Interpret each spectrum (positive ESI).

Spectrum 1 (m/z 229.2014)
84.0810:46[C5H10N+] 112.1118:141[C7H14N+] 113.0705:214[C5H9N2O+] 117.8952:28 129.1379:31 155.1178:880[C8H15N2O+ (C3H10N2 lost)] 181.0964:66 212.1755:198[C11H22N3O+ (NH3 lost)] 229.2025:999[C11H25N4O+ precursor]
Assignment: Likely formula C11H24N4O ([M+H]+, ion C11H25N4O+). RT = 2.2 min.
Candidates for C11H24N4O [M+H]+, with the chance of each: NCCCNCCCCN1CCCNC1=O (in silico) 15%; N-(3-aminopropyl)-N'-(3-isocyanatopropyl)butane-1,4-diamine, NCCCNCCCCNCCCN=C=O 3%; not listed 82%

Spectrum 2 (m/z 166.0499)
95.0492:111[C6H7O+ (C2HNO2 lost)] 110.0601:53[C6H8NO+ (C2O2 lost)] 120.0810:8 122.0601:104[C7H8NO+ (CO2 lost)] 123.0441:131[C7H7O2+ (HNCO lost)] 138.0549:27[C7H8NO2+ (CO lost)] 141.0547:25 151.0266:28[C7H5NO3+•] 166.0500:999[C8H8NO3+ precursor]
Assignment: C8H7NO3, [M+H]+: Coixol or an isomer (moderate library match). COc1ccc2[nH]c(=O)oc2c1. Class: Organoheterocyclic compounds > Benzoxazoles. RT = 2.4 min

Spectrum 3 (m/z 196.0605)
109.0647:27[C7H9O+ (C2HNO3 lost)] 110.0363:51[C6H6O2+•] 123.0440:22[C7H7O2+ (C2H3NO2 lost)] 125.0597:143[C7H9O2+ (C2HNO2 lost)] 136.0393:73[C7H6NO2+ (C2H4O2 lost)] 137.0471:236[C7H7NO2+•] 137.0961:49 150.0550:82[C8H8NO2+ (CH2O2 lost)] 152.0707:74[C8H10NO2+ (CO2 lost)] 153.0546:375[C8H9O3+ (HNCO lost)] 154.1226:97 164.0342:62[C8H6NO3+ (CH4O lost)] 165.0421:46[C8H7NO3+•] 167.0533:28 168.0544:38 178.0498:103[C9H8NO3+ (H2O lost)] 181.0369:117[C8H7NO4+•] 196.0604:999[C9H10NO4+ precursor]
Assignment: Composition C9H10NO4+; not identified further. RT = 2.4 min

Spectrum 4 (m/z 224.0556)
110.0362:36 137.0471:305[C7H7NO2+•] 153.0544:75[C8H9O3+ (C2HNO2 lost)] 181.0369:103[C8H7NO4+•] 196.0604:999[C9H10NO4+ (CO lost)] 224.0554:33[C10H10NO5+ precursor]
Assignment: Composition C10H10NO5+; not identified further. RT = 2.4 min

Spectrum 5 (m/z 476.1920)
121.0647:153[C8H9O+] 145.0282:190[C9H5O2+] 177.0548:999[C10H9O3+] 314.1381:731[C18H20NO4+]
Assignment: Likely formula C24H29NO9 ([M+H]+, ion C24H30NO9+). Likely class: Organooxygen compounds. RT = 2.6 min.
Candidates for C24H29NO9 [M+H]+, with the chance of each: COc1cc(C=CC(=O)NCCc2ccc(O)cc2)ccc1OC1OC(CO)C(O)C(O)C1O 47%; N-feruloyl tyramine-4-O-glucoside, COc1cc(C=CC(=O)NCCc2ccc(OC3OC(CO)C(O)C(O)C3O)cc2)ccc1O 30%; not listed 23%

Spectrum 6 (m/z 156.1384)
85.0649:999[C5H9O+ (C4H9N lost)] 113.9638:44
Assignment: Composition C9H18NO+; not identified further. RT = 2.9 min

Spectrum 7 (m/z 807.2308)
153.0547:58[C8H9O3+] 181.0369:137[C8H7NO4+•] 196.0604:577[C9H10NO4+] 224.0554:999[C10H10NO5+] 242.0660:266[C10H12NO6+]
Assignment: Composition C32H43N2O22+; not identified further. Likely class: Organooxygen compounds. RT = 2.0 min.
Candidates for C16H21NO11 [2M+H]+, with the chance of each: COc1ccc2c(c1OC)OC(OC1OC(CO)C(O)C(O)C1O)C(=O)N2O 30%; not listed 70%

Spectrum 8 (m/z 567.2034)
123.0441:41[C7H7O2+] 166.0500:999[C8H8NO3+] 194.0448:277[C9H8NO4+] 226.0712:111[C10H12NO5+]
Assignment: Likely formula C22H31NO15 ([M+NH4]+, ion C22H35N2O15+). Likely class: Benzoxazines. RT = 2.1 min.
Candidates for C22H31NO15 [M+NH4]+, with the chance of each: COc1ccc2c(c1)OC(OC1OC(CO)C(O)C(OC3OC(CO)C(O)C(O)C3O)C1O)C(=O)N2OC (in silico) 7%; COc1ccc2c(c1)OC(OC1OC(COC3OC(CO)C(O)C(O)C3O)C(O)C(O)C1O)C(=O)N2OC (in silico) 5%; COc1ccc2c(c1)OC(OC1OC(CO)C(OC3OC(CO)C(O)C(O)C3O)C(O)C1O)C(=O)N2OC (in silico) 4%; not listed 84%

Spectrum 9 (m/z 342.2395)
86.0965:187[C5H12N+] 183.1492:187[C10H19N2O+] 211.1439:151[C11H19N2O2+] 229.1548:999[C11H21N2O3+] 342.2404:145[C17H32N3O4+ precursor]
Assignment: Level 2: diprotin A | C17H31N3O4 | [M+H]+ | CCC(C)C(N)C(=O)N1CCCC1C(=O)NC(C(=O)O)C(C)CC A positional isomer or stereoisomer could give the same spectrum. Compound class: Organic acids and derivatives / Carboxylic acids and derivatives. RT = 2.3 min

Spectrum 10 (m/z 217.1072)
83.0492:143[C5H7O+] 89.0598:98[C4H9O2+] 101.0598:124[C5H9O2+] 111.0441:616[C6H7O2+] 127.0754:31 129.0546:211[C6H9O3+ (C4H8O2 lost)] 155.0703:999[C8H11O3+ (C2H6O2 lost)] 173.0809:938[C8H13O4+ (C2H4O lost)] 199.0960:98[C10H15O4+ (H2O lost)] 217.1071:740[C10H17O5+ precursor]
Assignment: Composition C10H17O5+; not identified further. RT = 2.3 min

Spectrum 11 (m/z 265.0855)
91.0543:427[C7H7+] 117.0336:47[C8H5O+] 119.0492:999[C8H7O+] 120.0570:935[C8H8O+•] 145.0284:107[C9H5O2+] 146.0365:248[C9H6O2+•] 219.0808:44[C16H11O+ (CH2O2 lost)] 237.0913:46[C16H13O2+ (CO lost)] 247.0757:50[C17H11O2+ (H2O lost)] 265.0862:509[C17H13O3+ precursor]
Assignment: Composition C17H13O3+; not identified further. RT = 2.2 min

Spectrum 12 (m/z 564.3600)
87.0443:153[C4H7O2+] 89.0597:999[C4H9O2+] 133.0858:610[C6H13O3+] 177.1130:294[C8H17O4+] 547.3298:90
Assignment: [M+NH4]+, C24H50O13, OCCOCCOCCOCCOCCOCCOCCOCCOCCOCCOCCOCCO, dodecaethylene glycol [level 2] Stereochemistry is not determined. Compound class: Organooxygen compounds. RT = 2.4 min

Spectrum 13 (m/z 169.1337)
85.0649:67[C5H9O+ (C4H8N2 lost)] 86.0601:127[C4H8NO+ (C5H9N lost)] 100.0755:48[C5H10NO+ (C4H7N lost)] 142.1227:999[C8H16NO+ (HCN lost)] 169.1338:131[C9H17N2O+ precursor]
Assignment: Composition C9H17N2O+; not identified further. RT = 2.3 min

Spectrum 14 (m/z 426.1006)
141.0521:34 169.0471:59[C6H10NaO4+] 185.0422:999[C6H10NaO5+] 190.0475:33 191.0553:253[C7H11O6+] 203.0526:206[C6H12NaO6+] 218.0427:40 231.0476:405[C7H12NaO7+] 246.0374:46[C10H9NNaO5+] 409.0983:52 426.1009:285[C16H21NNaO11+ precursor]
Assignment: Likely formula C16H21NO11 ([M+Na]+, ion C16H21NNaO11+). Likely class: Organooxygen compounds. RT = 2.0 min.
Candidates for C16H21NO11 [M+Na]+, with the chance of each: COc1ccc2c(c1OC)OC(OC1OC(CO)C(O)C(O)C1O)C(=O)N2O 46%; COc1ccc2c(c1)OC(O)(C1(O)C(O)OC(CO)C(O)C1O)C(=O)N2OC 5%; COc1cc2c(cc1OC)N(O)C(=O)C(OC1OC(CO)C(O)C(O)C1O)O2 (in silico) 4%; COc1c(CO)ccc2c1OC(OC1OC(CO)C(O)C(O)C1O)C(=O)N2O 4%; not listed 41%

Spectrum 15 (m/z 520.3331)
87.0442:112[C4H7O2+] 89.0597:999[C4H9O2+] 131.0701:41[C6H11O3+] 133.0859:754[C6H13O3+] 177.1123:183[C8H17O4+] 503.3053:123[C22H47O12+ (NH3 lost)]
Assignment: C22H46O12, seen as [M+NH4]+. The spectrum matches undecaethylene glycol, OCCOCCOCCOCCOCCOCCOCCOCCOCCOCCOCCO (MSI level 2). Isomers are not excluded. Class: Organooxygen compounds. RT = 2.3 min

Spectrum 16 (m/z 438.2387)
119.0491:61[C8H7O+] 147.0441:806[C9H7O2+] 203.1177:105[C12H15N2O+] 204.1020:999[C12H14NO2+] 218.1177:64 221.1285:122[C12H17N2O2+] 274.1898:102 275.1758:216[C16H23N2O2+] 292.2014:671[C16H26N3O2+] 421.2113:56[C25H29N2O4+ (NH3 lost)] 438.2392:513[C25H32N3O4+ precursor]
Assignment: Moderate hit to Dicoumaroyl Spermidine, O=C(C=Cc1ccc(O)cc1)NCCCCNCCCNC(=O)C=Cc1ccc(O)cc1; C25H31N3O4 as [M+H]+. The formula is firmer than the structure. Belongs to Benzene and substituted derivatives. RT = 2.5 min

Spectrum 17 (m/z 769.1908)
185.0421:999[C6H10NaO5+] 203.0527:165[C6H12NaO6+] 216.0270:51[C9H7NNaO4+] 231.0476:624[C7H12NaO7+] 379.0879:49 396.0903:995[C15H19NNaO10+]
Assignment: Composition C30H38N2NaO20+; not identified further. RT = 2.0 min

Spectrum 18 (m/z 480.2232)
93.0336:116[C6H5O+] 106.0414:54 121.0647:121[C8H9O+] 125.0596:50[C7H9O2+] 149.0598:353[C9H9O2+] 153.0910:124[C9H13O2+] 177.0547:312[C10H9O3+] 181.0859:267[C10H13O3+] 209.0809:999[C11H13O4+]
Assignment: Likely formula C24H30O9 ([M+NH4]+, ion C24H34NO9+). RT = 2.4 min

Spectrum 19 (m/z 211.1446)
80.9481:97 86.0965:523[C5H12N+] 94.9029:24 98.0600:180[C5H8NO+] 121.0649:44[C8H9O+ (C3H10N2O lost)] 138.1273:31[C9H16N+ (C2H3NO2 lost)] 149.0601:94 167.0699:239 181.0860:94 183.1498:87[C10H19N2O+ (CO lost)] 211.1440:999[C11H19N2O2+ precursor]
Assignment: Composition C11H19N2O2+; not identified further. Likely class: Carboxylic acids and derivatives. Possibly formed in the source. RT = 2.5 min

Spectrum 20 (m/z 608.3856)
87.0440:121[C4H7O2+] 89.0598:999[C4H9O2+] 133.0860:740[C6H13O3+] 177.1122:225[C8H17O4+] 591.3563:35
Assignment: [M+NH4]+ of C26H54O14. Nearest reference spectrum HO-PEG13-OH, OCCOCCOCCOCCOCCOCCOCCOCCOCCOCCOCCOCCOCCO; the fit is partial, so an isomer is as likely. RT = 2.5 min

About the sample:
Sample origin: Zea mays, Bacillus subtilis
Instrument: Q-Exactive
Preparation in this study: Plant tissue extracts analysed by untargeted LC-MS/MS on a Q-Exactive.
Sample: time: time point T4; material: root
Project: Corn Time Laps II
Accession: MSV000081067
